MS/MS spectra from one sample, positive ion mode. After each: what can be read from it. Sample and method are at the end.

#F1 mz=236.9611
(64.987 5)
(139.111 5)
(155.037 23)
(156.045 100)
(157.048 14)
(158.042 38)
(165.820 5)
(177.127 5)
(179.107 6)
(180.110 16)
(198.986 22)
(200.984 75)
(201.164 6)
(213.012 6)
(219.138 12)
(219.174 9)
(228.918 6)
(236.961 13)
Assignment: No annotation. Eluted at 15.3 min.

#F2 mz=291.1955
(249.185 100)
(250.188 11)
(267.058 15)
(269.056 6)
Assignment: The ion is C18H27O3+. Estimated probability 0.95. Eluted at 22.0 min.

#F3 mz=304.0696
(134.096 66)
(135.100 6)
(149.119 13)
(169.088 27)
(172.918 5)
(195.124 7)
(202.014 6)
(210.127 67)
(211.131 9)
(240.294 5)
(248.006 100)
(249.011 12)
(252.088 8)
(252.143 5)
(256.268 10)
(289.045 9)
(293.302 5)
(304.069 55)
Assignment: C16H19BrN+; most likely C16H18BrN as [M+H]+. No structure assigned. Estimated probability 0.96. Eluted at 28.7 min.
Structure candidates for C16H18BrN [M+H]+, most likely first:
N-(4-bromophenyl)-4-tert-butylaniline, CC(C)(C)c1ccc(Nc2ccc(Br)cc2)cc1 0.09
2-bromo-N-(4-tert-butylphenyl)aniline, CC(C)(C)c1ccc(Nc2ccccc2Br)cc1 0.04
other 0.87

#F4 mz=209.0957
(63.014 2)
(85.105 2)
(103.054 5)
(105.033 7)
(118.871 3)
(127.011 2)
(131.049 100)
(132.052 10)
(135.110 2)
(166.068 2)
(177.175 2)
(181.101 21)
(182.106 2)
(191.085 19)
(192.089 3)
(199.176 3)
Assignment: C15H12O, seen as [M+H]+; assigned to Chalcone, O=C(C=Cc1ccccc1)c1ccccc1. Estimated probability 0.96. Eluted at 23.3 min.
Structure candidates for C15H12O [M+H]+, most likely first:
Chalcone, O=C(C=Cc1ccccc1)c1ccccc1 0.96
other 0.04

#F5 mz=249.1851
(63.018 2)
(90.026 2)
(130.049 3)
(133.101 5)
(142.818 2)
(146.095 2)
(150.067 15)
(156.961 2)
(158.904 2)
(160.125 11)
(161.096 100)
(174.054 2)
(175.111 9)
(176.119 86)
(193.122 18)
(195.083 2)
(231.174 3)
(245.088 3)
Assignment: Assigned ions: 193.122 C12H17O2+, 175.111 C12H15O+, 161.096 C11H13O+. The ion is C16H25O2+. Estimated probability 0.96. Eluted at 22.7 min.

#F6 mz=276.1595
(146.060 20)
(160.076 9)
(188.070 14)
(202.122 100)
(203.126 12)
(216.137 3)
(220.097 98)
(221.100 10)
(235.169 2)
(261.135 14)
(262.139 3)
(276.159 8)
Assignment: C16H22NO3+; most likely C16H21NO3 as [M+H]+. No structure assigned. Estimated probability 0.88. Eluted at 21.9 min.

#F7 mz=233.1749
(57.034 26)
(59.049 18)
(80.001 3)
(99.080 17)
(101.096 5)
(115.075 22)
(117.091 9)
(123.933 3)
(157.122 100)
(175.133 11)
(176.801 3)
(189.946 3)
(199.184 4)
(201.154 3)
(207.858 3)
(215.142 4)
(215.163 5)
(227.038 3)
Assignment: Fragment formulas: 157.122 C9H17O2+, 57.034 C3H5O+. C12H25O4+; most likely C12H24O4 as [M+H]+. No structure assigned. Estimated probability 0.73. Eluted at 11.5 min.

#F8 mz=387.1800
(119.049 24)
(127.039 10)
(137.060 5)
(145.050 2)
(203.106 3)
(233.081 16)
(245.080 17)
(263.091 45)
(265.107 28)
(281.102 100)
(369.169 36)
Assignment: Main product ions: 281.102 C14H17O6+, 263.091 C14H15O5+. Best ion formula, uncertain: C22H27O6+. Estimated probability 0.85. Eluted at 17.2 min.

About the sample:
MS platform: LTQ Orbitrap
Study design: Comparative untargeted metabolomics of ethyl acetate extracts from seven seaweeds and many microalgal strains from a culture collection, to explore chemical diversity across algal groups. A second analysis compares strains within genera, including four Dunaliella tertiolecta strains from different environments.
Run type: blank
Title: Exploring the Chemical Space of Seaweeds and Microalgae Using Comparative Metabolomics
